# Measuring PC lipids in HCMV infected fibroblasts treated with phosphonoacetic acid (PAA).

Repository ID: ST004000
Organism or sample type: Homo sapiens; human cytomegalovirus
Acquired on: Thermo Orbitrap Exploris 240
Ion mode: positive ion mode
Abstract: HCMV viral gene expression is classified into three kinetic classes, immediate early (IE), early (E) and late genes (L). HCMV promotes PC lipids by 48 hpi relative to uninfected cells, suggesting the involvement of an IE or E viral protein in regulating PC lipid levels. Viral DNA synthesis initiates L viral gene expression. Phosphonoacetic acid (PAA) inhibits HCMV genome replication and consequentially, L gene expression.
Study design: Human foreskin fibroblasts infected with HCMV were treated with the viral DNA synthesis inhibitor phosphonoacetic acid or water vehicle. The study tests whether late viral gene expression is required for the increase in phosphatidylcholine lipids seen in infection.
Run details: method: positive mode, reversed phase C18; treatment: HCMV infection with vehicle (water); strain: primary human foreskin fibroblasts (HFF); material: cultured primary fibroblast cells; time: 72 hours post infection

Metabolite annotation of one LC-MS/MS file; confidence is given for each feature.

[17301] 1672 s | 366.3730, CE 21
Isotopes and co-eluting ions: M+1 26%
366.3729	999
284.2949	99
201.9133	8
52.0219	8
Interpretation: Ion formula C24H48NO+; adduct and structure open. Estimated probability 0.92.
Peaks:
  366.3729: precursor
  284.2949: C18H38NO+ (C6H10 lost)
Possible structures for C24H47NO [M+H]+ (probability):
  N-cyclohexyloctadecanamide, CCCCCCCCCCCCCCCCCC(=O)NC1CCCCC1, p=14%
  not listed, p=86%

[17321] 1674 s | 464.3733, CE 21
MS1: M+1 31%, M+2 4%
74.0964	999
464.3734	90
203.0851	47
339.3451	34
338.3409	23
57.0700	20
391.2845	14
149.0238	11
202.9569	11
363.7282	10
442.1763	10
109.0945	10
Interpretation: Best ion formula, uncertain: C28H50NO4+. Estimated probability 0.78.
Peaks:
  464.3734: precursor
  74.0964: C4H12N+

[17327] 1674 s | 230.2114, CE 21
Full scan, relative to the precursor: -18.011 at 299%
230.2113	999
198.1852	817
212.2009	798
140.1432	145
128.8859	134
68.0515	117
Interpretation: Ion C13H28NO2+, likely [M+H]+ of C13H27NO2; structure open. Estimated probability 0.89.
Peaks:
  230.2113: precursor
  212.2009: C13H26NO+ (H2O lost)
  198.1852: C12H24NO+ (CH4O lost)
  140.1432: C9H18N+ (C4H10O2 lost)

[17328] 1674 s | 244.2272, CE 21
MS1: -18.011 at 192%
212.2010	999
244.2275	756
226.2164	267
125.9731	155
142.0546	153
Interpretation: Ion formula C14H30NO2+; adduct and structure open. Estimated probability 0.99.
Peaks:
  244.2275: precursor
  226.2164: C14H28NO+ (H2O lost)
  212.2010: C13H26NO+ (CH4O lost)

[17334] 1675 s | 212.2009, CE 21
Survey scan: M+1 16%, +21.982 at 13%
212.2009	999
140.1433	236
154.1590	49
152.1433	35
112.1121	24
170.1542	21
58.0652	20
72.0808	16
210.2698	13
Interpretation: Ion formula C13H26NO+; adduct and structure open. Estimated probability 0.99.
Peaks:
  212.2009: precursor
  170.1542: C10H20NO+ (C3H6 lost)
  154.1590: C10H20N+ (C3H6O lost)
  152.1433: C10H18N+ (C3H8O lost)
  140.1433: C9H18N+ (C4H8O lost)
  112.1121: C7H14N+ (C6H12O lost)
  72.0808: C4H10N+ (C9H16O lost)
  58.0652: C3H8N+ (C10H18O lost)

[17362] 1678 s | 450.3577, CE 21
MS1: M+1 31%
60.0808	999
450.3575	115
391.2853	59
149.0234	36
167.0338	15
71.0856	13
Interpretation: Ion formula C27H48NO4+; adduct and structure open. Estimated probability 0.97.
Peaks:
  450.3575: precursor
  391.2853: C24H39O4+ (C3H9N lost)
  60.0808: C3H10N+

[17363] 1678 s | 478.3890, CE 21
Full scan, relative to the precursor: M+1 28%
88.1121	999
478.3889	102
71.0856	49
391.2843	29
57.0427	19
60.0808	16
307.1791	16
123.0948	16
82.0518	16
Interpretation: Best ion formula, uncertain: C29H52NO4+. Estimated probability 0.78.
Peaks:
  478.3889: precursor
  88.1121: C5H14N+
  71.0856: C5H11+

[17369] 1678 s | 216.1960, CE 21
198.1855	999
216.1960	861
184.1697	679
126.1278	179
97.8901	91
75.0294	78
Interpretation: Ion C12H26NO2+, likely [M+H]+ of C12H25NO2; structure open. Estimated probability 0.91.
Peaks:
  216.1960: precursor
  198.1855: C12H24NO+ (H2O lost)
  184.1697: C11H22NO+ (CH4O lost)
  126.1278: C8H16N+ (C4H10O2 lost)

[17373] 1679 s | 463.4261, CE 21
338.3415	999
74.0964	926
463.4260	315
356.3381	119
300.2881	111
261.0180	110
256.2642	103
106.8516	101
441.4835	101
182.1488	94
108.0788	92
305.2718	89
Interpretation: Ion formula C29H55N2O2+; adduct and structure open. Estimated probability 0.94.
Peaks:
  463.4260: precursor
  338.3415: C22H44NO+ (C7H11NO lost)
  256.2642: C16H34NO+
  74.0964: C4H12N+
Possible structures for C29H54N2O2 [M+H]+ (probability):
  N-cyclohexyl-N-(cyclohexylcarbamoyl)hexadecanamide, CCCCCCCCCCCCCCCC(=O)N(C(=O)NC1CCCCC1)C1CCCCC1, p=19%
  not listed, p=81%

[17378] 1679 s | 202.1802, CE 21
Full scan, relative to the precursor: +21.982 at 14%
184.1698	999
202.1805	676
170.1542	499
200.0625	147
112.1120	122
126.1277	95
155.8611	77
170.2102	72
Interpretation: Ion C11H24NO2+, likely [M+H]+ of C11H23NO2; structure open. Estimated probability 0.97.
Peaks:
  202.1805: precursor
  184.1698: C11H22NO+ (H2O lost)
  170.1542: C10H20NO+ (CH4O lost)
  126.1277: C8H16N+ (C3H8O2 lost)
  112.1120: C7H14N+ (C4H10O2 lost)
Possible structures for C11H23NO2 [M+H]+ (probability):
  11-aminoundecanoicacid, NCCCCCCCCCCC(=O)O, p=11%
  not listed, p=89%

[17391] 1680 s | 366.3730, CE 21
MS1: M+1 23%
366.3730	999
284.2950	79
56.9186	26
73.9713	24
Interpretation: Ion formula C24H48NO+; adduct and structure open. Estimated probability 0.90.
Peaks:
  366.3730: precursor
  284.2950: C18H38NO+ (C6H10 lost)
Possible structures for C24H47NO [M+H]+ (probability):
  N-cyclohexyloctadecanamide, CCCCCCCCCCCCCCCCCC(=O)NC1CCCCC1, p=14%
  not listed, p=86%

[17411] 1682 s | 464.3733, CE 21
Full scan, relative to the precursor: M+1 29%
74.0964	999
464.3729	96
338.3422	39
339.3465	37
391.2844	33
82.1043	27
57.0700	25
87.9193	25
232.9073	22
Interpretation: Best ion formula, uncertain: C28H50NO4+. Estimated probability 0.71.
Peaks:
  464.3729: precursor
  74.0964: C4H12N+

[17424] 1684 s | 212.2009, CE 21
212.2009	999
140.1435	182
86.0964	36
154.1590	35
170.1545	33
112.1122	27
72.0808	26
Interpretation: Ion formula C13H26NO+; adduct and structure open. Estimated probability 0.99.
Peaks:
  212.2009: precursor
  170.1545: C10H20NO+ (C3H6 lost)
  154.1590: C10H20N+ (C3H6O lost)
  140.1435: C9H18N+ (C4H8O lost)
  112.1122: C7H14N+ (C6H12O lost)
  86.0964: C5H12N+ (C8H14O lost)
  72.0808: C4H10N+ (C9H16O lost)

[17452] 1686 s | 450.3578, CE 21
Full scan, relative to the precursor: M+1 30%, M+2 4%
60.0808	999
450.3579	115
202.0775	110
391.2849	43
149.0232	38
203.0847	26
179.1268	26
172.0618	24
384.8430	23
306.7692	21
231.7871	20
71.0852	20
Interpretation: Ion formula C27H48NO4+; adduct and structure open. Estimated probability 0.97.
Peaks:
  450.3579: precursor
  391.2849: C24H39O4+ (C3H9N lost)
  60.0808: C3H10N+

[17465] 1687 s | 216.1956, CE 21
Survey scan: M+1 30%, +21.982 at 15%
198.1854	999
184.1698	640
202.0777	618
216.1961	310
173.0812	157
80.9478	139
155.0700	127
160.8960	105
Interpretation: Ion formula C12H26NO2+; adduct and structure open. Estimated probability 0.98.
Peaks:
  216.1961: precursor
  198.1854: C12H24NO+ (H2O lost)
  184.1698: C11H22NO+ (CH4O lost)

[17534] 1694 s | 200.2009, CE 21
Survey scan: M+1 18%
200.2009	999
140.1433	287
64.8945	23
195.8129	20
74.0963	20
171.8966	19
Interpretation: Ion formula C12H26NO+; adduct and structure open. Estimated probability 0.98.
Peaks:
  200.2009: precursor
  140.1433: C9H18N+ (C3H8O lost)
  74.0963: C4H12N+ (C8H14O lost)

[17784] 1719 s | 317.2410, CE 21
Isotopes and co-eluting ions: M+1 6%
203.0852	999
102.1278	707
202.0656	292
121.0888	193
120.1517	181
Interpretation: No confident match or formula.

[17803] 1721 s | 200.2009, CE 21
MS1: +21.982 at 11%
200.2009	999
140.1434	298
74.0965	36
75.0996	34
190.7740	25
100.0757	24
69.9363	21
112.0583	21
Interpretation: Ion formula C12H26NO+; adduct and structure open. Estimated probability 1.00.
Peaks:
  200.2009: precursor
  140.1434: C9H18N+ (C3H8O lost)
  100.0757: C5H10NO+ (C7H16 lost)
  74.0965: C4H12N+ (C8H14O lost)

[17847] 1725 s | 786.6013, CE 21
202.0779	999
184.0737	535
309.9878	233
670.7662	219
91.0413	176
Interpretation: Fragments are those of a phosphatidylcholine. Mass fits PC 36:2, C44H84NO8P, as [M+H]+.
Peaks:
  184.0737: C5H15NO4P+
  91.0413: C6H5N+•

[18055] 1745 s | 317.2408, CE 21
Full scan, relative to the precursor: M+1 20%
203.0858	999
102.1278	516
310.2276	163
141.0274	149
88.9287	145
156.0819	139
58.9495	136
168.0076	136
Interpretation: No confident match or formula.
